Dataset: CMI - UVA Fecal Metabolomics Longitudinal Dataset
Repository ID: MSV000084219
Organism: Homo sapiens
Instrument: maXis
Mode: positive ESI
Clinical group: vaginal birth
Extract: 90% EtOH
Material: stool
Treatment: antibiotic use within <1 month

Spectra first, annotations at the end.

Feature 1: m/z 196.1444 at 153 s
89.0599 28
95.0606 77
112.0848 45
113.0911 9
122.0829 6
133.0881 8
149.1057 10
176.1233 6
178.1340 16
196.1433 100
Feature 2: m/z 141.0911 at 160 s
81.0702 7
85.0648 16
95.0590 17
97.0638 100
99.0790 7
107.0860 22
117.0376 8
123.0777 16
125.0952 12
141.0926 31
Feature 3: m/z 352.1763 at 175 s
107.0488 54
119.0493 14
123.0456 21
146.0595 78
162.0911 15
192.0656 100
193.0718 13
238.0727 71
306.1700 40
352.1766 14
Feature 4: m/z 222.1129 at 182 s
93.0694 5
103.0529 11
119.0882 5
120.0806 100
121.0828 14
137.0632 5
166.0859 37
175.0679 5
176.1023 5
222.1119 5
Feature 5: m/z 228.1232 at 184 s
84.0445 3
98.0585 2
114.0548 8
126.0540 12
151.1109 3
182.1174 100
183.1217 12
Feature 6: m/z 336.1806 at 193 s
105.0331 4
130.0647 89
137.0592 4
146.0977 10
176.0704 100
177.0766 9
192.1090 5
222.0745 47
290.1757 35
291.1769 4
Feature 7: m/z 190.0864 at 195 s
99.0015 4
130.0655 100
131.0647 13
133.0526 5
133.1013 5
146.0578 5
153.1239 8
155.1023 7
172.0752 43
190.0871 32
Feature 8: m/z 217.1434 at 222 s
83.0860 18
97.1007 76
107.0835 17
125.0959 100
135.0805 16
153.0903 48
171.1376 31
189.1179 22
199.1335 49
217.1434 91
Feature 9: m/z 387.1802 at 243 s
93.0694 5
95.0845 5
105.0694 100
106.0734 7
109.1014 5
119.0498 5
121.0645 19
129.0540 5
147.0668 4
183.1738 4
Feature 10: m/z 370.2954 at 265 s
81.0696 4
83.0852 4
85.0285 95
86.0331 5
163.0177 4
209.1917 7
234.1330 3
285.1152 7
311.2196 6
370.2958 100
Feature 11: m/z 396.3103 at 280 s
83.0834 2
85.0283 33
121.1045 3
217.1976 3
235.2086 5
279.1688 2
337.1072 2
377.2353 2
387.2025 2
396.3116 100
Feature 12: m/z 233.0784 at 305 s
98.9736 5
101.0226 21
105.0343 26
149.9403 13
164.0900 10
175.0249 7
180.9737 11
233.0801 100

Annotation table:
1 (196.1444): Likely formula C10H17N3O ([M+H]+, ion C10H18N3O+). Confidence 0.96.
Structure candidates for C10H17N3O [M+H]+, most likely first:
  N-[2-(1H-imidazol-4-yl)ethyl]-3-methylbutanamide, CC(C)CC(=O)NCCc1c[nH]cn1, p=0.19
  histamine-C5:0, CCCCC(=O)NCCc1ncc[nH]1, p=0.11
  N-[2-(1H-imidazol-2-yl)ethyl]-3-methylbutanamide, CC(C)CC(=O)NCCc1ncc[nH]1, p=0.03
  not listed, p=0.67
Annotated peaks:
  m/z 95.0606 C5H7N2+ (C5H11NO lost)
  m/z 178.1340 C10H16N3+ (H2O lost)
  m/z 196.1433 C10H18N3O+ (precursor)
2 (141.0911): Composition C8H13O2+; not identified further.
Annotated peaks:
  m/z 81.0702 C6H9+ (C2H4O2 lost)
  m/z 85.0648 C5H9O+ (C3H4O lost)
  m/z 97.0638 C6H9O+ (C2H4O lost)
  m/z 141.0926 C8H13O2+ (precursor)
3 (352.1763): Likely formula C18H25NO6 ([M+H]+, ion C18H26NO6+). Class: Carboxylic acids and derivatives. Confidence 0.92.
Annotated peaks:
  m/z 107.0488 C7H7O+
  m/z 119.0493 C8H7O+
  m/z 146.0595 C9H8NO+
  m/z 162.0911 C10H12NO+ (C8H14O5 lost)
  m/z 192.0656 C10H10NO3+ (C8H16O3 lost)
  m/z 306.1700 C17H24NO4+ (CH2O2 lost)
  m/z 352.1766 C18H26NO6+ (precursor)
4 (222.1129): Likely formula C12H15NO3 ([M+H]+, ion C12H16NO3+). Class: Carboxylic acids and derivatives.
Annotated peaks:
  m/z 93.0694 C7H9+ (C5H7NO3 lost)
  m/z 120.0806 C8H10N+ (C4H6O3 lost)
  m/z 166.0859 C9H12NO2+ (C3H4O lost)
  m/z 222.1119 C12H16NO3+ (precursor)
5 (228.1232): Likely formula C11H17NO4 ([M+H]+, ion C11H18NO4+). Confidence 0.97.
Structure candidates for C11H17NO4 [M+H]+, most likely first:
  2-(2,6-dioxopiperidin-1-yl)-4-methylpentanoic acid, CC(C)CC(C(=O)O)N1C(=O)CCCC1=O, p=0.14
  2-(2,6-dioxopiperidin-1-yl)-3-methylpentanoic acid, CCC(C)C(C(=O)O)N1C(=O)CCCC1=O, p=0.14
  2-(2,6-dioxopiperidin-1-yl)hexanoic acid, CCCCC(C(=O)O)N1C(=O)CCCC1=O, p=0.08
  not listed, p=0.64
Annotated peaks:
  m/z 114.0548 C5H8NO2+ (C6H10O2 lost)
  m/z 126.0540 C6H8NO2+ (C5H10O2 lost)
  m/z 182.1174 C10H16NO2+ (CH2O2 lost)
6 (336.1806): Likely formula C18H25NO5 ([M+H]+, ion C18H26NO5+). Class: Carboxylic acids and derivatives. Confidence 0.96.
Structure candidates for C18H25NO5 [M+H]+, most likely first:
  CCCCCC(=O)CC(NC(Cc1ccccc1)C(=O)O)C(=O)O (in silico), p=0.17
  not listed, p=0.83
Annotated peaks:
  m/z 105.0331 C7H5O+
  m/z 130.0647 C9H8N+
  m/z 137.0592 C8H9O2+ (C10H17NO3 lost)
  m/z 176.0704 C10H10NO2+ (C8H16O3 lost)
  m/z 290.1757 C17H24NO3+ (CH2O2 lost)
7 (190.0864): Likely formula C11H11NO2 ([M+H]+, ion C11H12NO2+).
Structure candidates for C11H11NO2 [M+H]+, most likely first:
  Indole-3-propionic acid, O=C(O)CCc1c[nH]c2ccccc12, p=0.35
  not listed, p=0.65
Annotated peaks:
  m/z 130.0655 C9H8N+ (C2H4O2 lost)
  m/z 172.0752 C11H10NO+ (H2O lost)
  m/z 190.0871 C11H12NO2+ (precursor)
8 (217.1434): Likely formula C11H20O4 ([M+H]+, ion C11H21O4+).
Structure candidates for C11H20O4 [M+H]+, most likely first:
  azelaic acid monoethyl ester, CCOC(=O)CCCCCCCC(=O)O, p=0.54
  Undecanedioic acid, O=C(O)CCCCCCCCCC(=O)O, p=0.03
  not listed, p=0.43
Annotated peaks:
  m/z 83.0860 C6H11+ (C5H10O4 lost)
  m/z 97.1007 C7H13+ (C4H8O4 lost)
  m/z 125.0959 C8H13O+ (C3H8O3 lost)
  m/z 135.0805 C9H11O+ (C2H10O3 lost)
  m/z 153.0903 C9H13O2+ (C2H8O2 lost)
  m/z 171.1376 C10H19O2+ (CH2O2 lost)
  m/z 199.1335 C11H19O3+ (H2O lost)
  m/z 217.1434 C11H21O4+ (precursor)
9 (387.1802): Likely formula C22H26O6 ([M+H]+, ion C22H27O6+).
Structure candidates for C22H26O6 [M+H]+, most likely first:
  Cc1ccc(C2OC3COC(c4ccc(C)cc4)OC3C(C(O)CO)O2)cc1, p=0.51
  Cc1ccc(C2OCC(C3OC(c4ccc(C)cc4)OC3C(O)CO)O2)cc1, p=0.05
  Cc1ccc(C2OCC(C(O)C(O)C3COC(c4ccc(C)cc4)O3)O2)cc1, p=0.04
  not listed, p=0.40
Annotated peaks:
  m/z 93.0694 C7H9+
  m/z 95.0845 C7H11+
  m/z 105.0694 C8H9+
  m/z 109.1014 C8H13+
  m/z 119.0498 C8H7O+
  m/z 121.0645 C8H9O+
  m/z 129.0540 C6H9O3+
10 (370.2954): [M+H]+ of CAR 14:1, C21H39NO4 (rule-based lipid annotation).
Annotated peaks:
  m/z 81.0696 C6H9+
  m/z 83.0852 C6H11+
  m/z 85.0285 C4H5O2+
  m/z 370.2958 C21H40NO4+ (precursor)
11 (396.3103): Level 3: CAR 16:2 | C23H41NO4 | [M+H]+. Double-bond position and branching are not determined.
Annotated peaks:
  m/z 85.0283 C4H5O2+
  m/z 396.3116 C23H42NO4+ (precursor)
12 (233.0784): No annotation.
